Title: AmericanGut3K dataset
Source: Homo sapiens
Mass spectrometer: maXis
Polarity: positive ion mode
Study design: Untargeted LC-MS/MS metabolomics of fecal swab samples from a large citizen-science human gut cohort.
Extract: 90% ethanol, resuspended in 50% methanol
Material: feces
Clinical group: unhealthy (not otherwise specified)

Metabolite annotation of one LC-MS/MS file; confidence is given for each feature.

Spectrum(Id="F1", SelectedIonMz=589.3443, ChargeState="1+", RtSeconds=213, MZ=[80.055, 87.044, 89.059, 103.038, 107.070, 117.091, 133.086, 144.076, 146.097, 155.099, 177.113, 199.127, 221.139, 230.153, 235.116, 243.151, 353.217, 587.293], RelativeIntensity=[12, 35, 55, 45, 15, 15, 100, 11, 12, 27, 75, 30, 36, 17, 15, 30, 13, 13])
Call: Ion C26H53O14+, likely [M+H]+ of C26H52O14; structure open.
Possible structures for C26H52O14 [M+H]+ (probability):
- COC(=O)CCOCCOCCOCCOCCOCCOCCOCCOCCOCCOCCOCCO, p=0.06
- CCOC(=O)COCCOCCOCCOCCOCCOCCOCCOCCOCCOCCOCCO (in silico), p=0.05
- none of these, p=0.89
Peaks:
- 87.044: C4H7O2+
- 89.059: C4H9O2+
- 107.070: C4H11O3+
- 117.091: C6H13O2+
- 177.113: C8H17O4+
- 221.139: C10H21O5+
- 235.116: C10H19O6+
- 353.217: C16H33O8+

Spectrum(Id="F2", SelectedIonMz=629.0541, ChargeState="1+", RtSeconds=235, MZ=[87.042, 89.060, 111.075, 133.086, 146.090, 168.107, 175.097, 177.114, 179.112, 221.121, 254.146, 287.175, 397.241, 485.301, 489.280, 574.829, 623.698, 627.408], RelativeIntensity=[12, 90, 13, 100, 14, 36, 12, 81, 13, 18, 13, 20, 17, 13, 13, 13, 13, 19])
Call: Formula only (level 4): C24H18BrFN8O7, [M+H]+.

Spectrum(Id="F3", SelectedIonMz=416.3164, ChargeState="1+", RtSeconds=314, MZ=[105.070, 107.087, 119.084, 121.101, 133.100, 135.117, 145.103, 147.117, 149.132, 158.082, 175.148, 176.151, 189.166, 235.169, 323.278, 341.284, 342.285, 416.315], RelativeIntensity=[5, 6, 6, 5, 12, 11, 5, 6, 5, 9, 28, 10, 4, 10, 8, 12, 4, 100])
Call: [M+H-H2O]+ of C26H43NO4: Glycolithocholic acid, CC(CCC(=O)NCC(=O)O)C1CCC2C3CCC4CC(O)CCC4(C)C3CCC12C, or an isomer much like it. Likely class: Steroids and steroid derivatives.
Possible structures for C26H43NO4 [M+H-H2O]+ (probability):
- Glycolithocholic acid, CC(CCC(=O)NCC(=O)O)C1CCC2C3CCC4CC(O)CCC4(C)C3CCC12C, p=0.44
- none of these, p=0.56
Peaks:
- 105.070: C8H9+
- 121.101: C9H13+
- 135.117: C10H15+
- 147.117: C11H15+
- 149.132: C11H17+
- 158.082: C7H12NO3+
- 175.148: C13H19+
- 235.169: C15H23O2+
- 341.284: C24H37O+
- 416.315: C26H42NO3+ precursor

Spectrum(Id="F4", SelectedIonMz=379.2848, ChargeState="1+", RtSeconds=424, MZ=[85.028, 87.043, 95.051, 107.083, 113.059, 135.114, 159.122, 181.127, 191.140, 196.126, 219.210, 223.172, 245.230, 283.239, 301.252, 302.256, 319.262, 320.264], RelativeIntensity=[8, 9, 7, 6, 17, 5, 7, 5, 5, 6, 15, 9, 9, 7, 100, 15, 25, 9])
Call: The ion is C23H39O4+.
Peaks:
- 85.028: C4H5O2+
- 113.059: C6H9O2+
- 219.210: C16H27+
- 301.252: C21H33O+
- 319.262: C21H35O2+

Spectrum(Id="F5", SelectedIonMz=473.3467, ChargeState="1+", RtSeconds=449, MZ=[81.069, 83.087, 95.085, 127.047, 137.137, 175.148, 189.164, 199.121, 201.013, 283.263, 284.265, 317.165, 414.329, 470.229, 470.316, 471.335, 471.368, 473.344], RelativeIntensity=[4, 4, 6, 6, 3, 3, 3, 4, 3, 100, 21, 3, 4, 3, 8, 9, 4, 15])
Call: The ion is C26H49O7+. This ion alone may not settle the call.
Peaks:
- 95.085: C7H11+
- 283.263: C18H35O2+
- 473.344: C26H49O7+ precursor
